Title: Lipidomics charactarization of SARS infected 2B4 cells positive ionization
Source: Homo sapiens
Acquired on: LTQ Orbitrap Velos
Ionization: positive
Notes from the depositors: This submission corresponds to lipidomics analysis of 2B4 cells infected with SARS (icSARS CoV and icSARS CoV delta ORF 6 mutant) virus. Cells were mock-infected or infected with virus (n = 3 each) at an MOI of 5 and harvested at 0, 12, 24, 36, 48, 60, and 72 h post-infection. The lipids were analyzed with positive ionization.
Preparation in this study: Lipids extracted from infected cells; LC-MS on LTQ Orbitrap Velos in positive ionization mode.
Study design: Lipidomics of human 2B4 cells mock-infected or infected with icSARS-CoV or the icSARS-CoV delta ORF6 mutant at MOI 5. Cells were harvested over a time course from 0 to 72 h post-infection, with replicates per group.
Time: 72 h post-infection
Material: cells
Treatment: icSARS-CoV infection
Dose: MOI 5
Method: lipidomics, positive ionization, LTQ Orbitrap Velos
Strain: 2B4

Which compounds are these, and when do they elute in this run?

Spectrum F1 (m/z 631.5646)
strong (>30%): 95.0856 [C7H11+] 97.1012 [C7H13+] 109.1012 [C8H13+] 121.1012 [C9H13+] 135.1168 [C10H15+]
medium (5-30%): 93.0700 [C7H9+] 107.0856 [C8H11+] 111.0805 [C7H11O+] 111.1168 [C8H15+] 123.1167 [C9H15+] 137.1324 [C10H17+] 139.1117 [C9H15O+] 149.1324 [C11H17+] 151.1480 [C11H19+] 163.1479 [C12H19+] 247.2416 [C18H31+] 265.2527 [C18H33O+] 293.2837 [C20H37O+] 631.5638 [C41H75O4+ precursor]
weak (<5%): 113.0961 [C7H13O+] 165.1635 [C12H21+] 275.2733 [C20H35+]
Annotation: Ion formula C41H75O4+; adduct and structure open. Likely class: Glycerolipids. Retention time: 70.1 min.

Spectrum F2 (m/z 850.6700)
strong (>30%): 184.0732 [C5H15NO4P+]
medium (5-30%): 850.6743 [C50H93NO7P+ precursor]
weak (<5%): 104.1070 124.9997 666.6165 709.6116
Annotation: Level 3: PC O-42:5 | C50H92NO7P | [M+H]+. Retention time: 55.6 min.

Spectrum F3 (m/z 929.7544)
strong (>30%): 647.5001 929.7547 [C59H102NaO6+ precursor]
medium (5-30%): 577.5187 599.5005 625.5177 651.5334 673.5152 [C43H70NaO4+]
weak (<5%): 91.0541 93.0696 95.0854 [C7H11+] 97.1014 [C7H13+] 109.1010 [C8H13+] 119.0858 121.1010 [C9H13+] 123.1167 131.0855 135.1167 265.2520 [C18H33O+] 286.9896 339.2885 [C21H39O3+] 353.2435 [C22H34NaO2+] 603.5359 [C39H71O4+]
Annotation: Tentative composition C59H102NaO6+. Retention time: 67.2 min.

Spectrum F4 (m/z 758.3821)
strong (>30%): 184.0265 [C5H3FN5O2+] 392.2991 420.3178
medium (5-30%): 339.2989 364.2398 367.3160 [C24H41F2+] 395.3715 698.5223 740.6635
weak (<5%): 281.1017 390.2555 429.1450 446.3761 448.2861 503.1525 617.6199 633.5472 699.6500 739.8151 741.5679
Annotation: Formula only (level 4): C41H49F2N7O5, [M+H]+. Retention time: 58.2 min.

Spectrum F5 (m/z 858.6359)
strong (>30%): 184.0732 [C5H15NO4P+] 385.2733 [C25H37O3+]
medium (5-30%): 91.0543 [C7H7+] 93.0699 [C7H9+] 95.0855 [C7H11+] 105.0698 [C8H9+] 107.0855 [C8H11+] 119.0854 [C9H11+] 131.0854 [C10H11+] 133.1011 [C10H13+] 145.1012 [C11H13+] 185.0768 376.3932 [C26H50N+] 474.3703 [C26H53NO4P+]
weak (<5%): 109.1011 117.0699 [C9H9+] 121.1012 [C9H13+] 143.0851 147.1167 157.1014 159.1167 173.1322
Annotation: Ion formula C51H89NO7P+; adduct and structure open. Likely class: Glycerophospholipids. Retention time: 55.8 min.

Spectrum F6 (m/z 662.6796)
strong (>30%): 296.3307 [C20H42N+] 644.6700 [C44H86NO+ (loss of H2O)]
medium (5-30%): 268.2996 [C18H38N+] 314.3409 [C20H44NO+] 662.6820 [C44H88NO2+ precursor]
weak (<5%): 95.0854 97.1013 109.1010 111.1166 125.1316 286.3104 349.3448 366.3730 [C24H48NO+] 368.3868
Annotation: Ion formula C44H88NO2+; adduct and structure open. Retention time: 62.4 min.

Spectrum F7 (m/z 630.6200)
strong (>30%): 262.2531 [C18H32N+] 264.2684 [C18H34N+]
medium (5-30%): 250.2529 [C17H32N+] 252.2686 [C17H34N+] 280.2633 [C18H34NO+] 282.2791 [C18H36NO+]
weak (<5%): 93.0700 95.0856 97.1013 107.0856 109.1012 121.1012 123.1168 135.1170 368.3882 612.6074 [C42H78NO+ (loss of H2O)] 630.6165 [C42H80NO2+ precursor]
Annotation: Cer 42:2;O2, C42H81NO3, [M+H-H2O]+; ceramide by its class-specific fragments. Retention time: 58.3 min.
